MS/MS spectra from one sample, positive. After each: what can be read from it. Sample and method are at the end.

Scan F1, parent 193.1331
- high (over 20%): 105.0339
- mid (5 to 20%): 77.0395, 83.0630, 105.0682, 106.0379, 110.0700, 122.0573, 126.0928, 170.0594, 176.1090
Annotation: C11H17N2O+; most likely C11H16N2O as [M+H]+. No structure assigned. Class: Benzene and substituted derivatives. Elutes at 2.9 min.
Possible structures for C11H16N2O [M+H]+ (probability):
Aminobutyl benzamide, NCCCCNC(=O)c1ccccc1 (0.10)
none of these (0.90)

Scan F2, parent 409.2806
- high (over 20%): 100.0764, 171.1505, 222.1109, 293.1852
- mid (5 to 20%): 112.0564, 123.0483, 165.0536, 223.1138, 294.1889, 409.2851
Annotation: C21H37N4O4+; most likely C21H36N4O4 as [M+H]+. No structure assigned. Class: Phenols. Elutes at 2.0 min.
Possible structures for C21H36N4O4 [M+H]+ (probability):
CC(=O)NCCCNCCCCNCCCNC(=O)CCc1ccc(O)c(O)c1 (in silico) (0.20)
CC(=O)NCCCNCCCCN(CCCN)C(=O)CCc1ccc(O)c(O)c1 (in silico) (0.03)
none of these (0.77)

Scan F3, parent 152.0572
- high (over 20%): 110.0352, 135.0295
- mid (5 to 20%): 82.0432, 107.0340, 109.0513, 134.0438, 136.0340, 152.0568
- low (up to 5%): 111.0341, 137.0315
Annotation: The ion is C5H6N5O+. Class: Imidazopyrimidines. Elutes at 1.4 min.

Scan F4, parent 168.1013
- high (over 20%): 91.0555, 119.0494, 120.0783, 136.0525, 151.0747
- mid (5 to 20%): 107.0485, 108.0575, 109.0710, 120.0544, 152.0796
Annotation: The ion is C9H14NO2+. Elutes at 1.2 min.

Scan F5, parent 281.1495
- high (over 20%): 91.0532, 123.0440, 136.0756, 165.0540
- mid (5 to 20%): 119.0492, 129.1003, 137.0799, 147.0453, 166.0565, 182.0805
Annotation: C14H21N2O4+; most likely C14H20N2O4 as [M+H]+. No structure assigned. Elutes at 2.6 min.
Possible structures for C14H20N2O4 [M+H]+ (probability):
2-(5-aminopentanoylamino)-3-(4-hydroxyphenyl)propanoic acid, NCCCCC(=O)NC(Cc1ccc(O)cc1)C(=O)O (0.30)
2-(3-aminopentanoylamino)-3-(4-hydroxyphenyl)propanoic acid, CCC(N)CC(=O)NC(Cc1ccc(O)cc1)C(=O)O (0.06)
2-(4-aminopentanoylamino)-3-(4-hydroxyphenyl)propanoic acid, CC(N)CCC(=O)NC(Cc1ccc(O)cc1)C(=O)O (0.06)
2-(butylcarbamoylamino)-3-(4-hydroxyphenyl)propanoic acid, CCCCNC(=O)NC(Cc1ccc(O)cc1)C(=O)O (0.04)
CC(C)(N)CC(=O)NC(Cc1ccc(O)cc1)C(=O)O (0.03)
none of these (0.51)

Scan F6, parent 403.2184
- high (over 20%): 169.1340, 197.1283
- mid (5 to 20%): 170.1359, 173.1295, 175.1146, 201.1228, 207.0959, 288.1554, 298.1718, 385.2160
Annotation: C17H31N4O7+; most likely C17H30N4O7 as [M+H]+. No structure assigned. Class: Polypeptides. Elutes at 1.1 min.
Possible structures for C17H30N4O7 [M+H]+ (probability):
CC(C)C(NC(=O)C1CCCN1)C(=O)NC(C(=O)NC(CO)C(=O)O)C(C)O (in silico) (0.19)
none of these (0.81)

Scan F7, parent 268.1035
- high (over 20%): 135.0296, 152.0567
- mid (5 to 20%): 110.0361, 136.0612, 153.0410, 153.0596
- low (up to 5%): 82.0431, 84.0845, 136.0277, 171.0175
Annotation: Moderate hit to 2'-Deoxyguanosine, n1cn(C2CC(O)C(CO)O2)c2[nH]c(N)nc(=O)c12; C10H13N5O4 as [M+H]+. The formula is firmer than the structure. Belongs to Nucleosides, nucleotides, and analogues > Purine nucleosides. Elutes at 1.7 min.

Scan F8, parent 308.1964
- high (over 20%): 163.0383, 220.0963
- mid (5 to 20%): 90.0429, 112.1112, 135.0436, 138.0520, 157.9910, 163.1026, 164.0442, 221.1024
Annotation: C16H26N3O3+; most likely C16H25N3O3 as [M+H]+. No structure assigned. Elutes at 1.7 min.
Possible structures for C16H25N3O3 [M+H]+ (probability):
N-caffeoylspermidine, NCCCCNCCCNC(=O)C=Cc1ccc(O)c(O)c1 (0.33)
NCCCNCCCCNC(=O)C=Cc1ccc(O)c(O)c1 (in silico) (0.14)
none of these (0.53)

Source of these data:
Organism or sample type: Solanum tuberosum
MS platform: maXis Impact
Study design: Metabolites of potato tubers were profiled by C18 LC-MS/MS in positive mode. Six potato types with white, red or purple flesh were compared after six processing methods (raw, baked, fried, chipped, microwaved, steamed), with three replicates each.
Preparation in this study: Potato samples processed by six cooking methods, extracted, 5 ul injected on C18 reversed-phase UHPLC, Bruker maXis Impact, positive-mode LC-MS/MS.
Material: potato tuber
Method: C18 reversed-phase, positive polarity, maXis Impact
Strain: All Blue
Flesh color: Purple
Treatment: Baked
Dataset: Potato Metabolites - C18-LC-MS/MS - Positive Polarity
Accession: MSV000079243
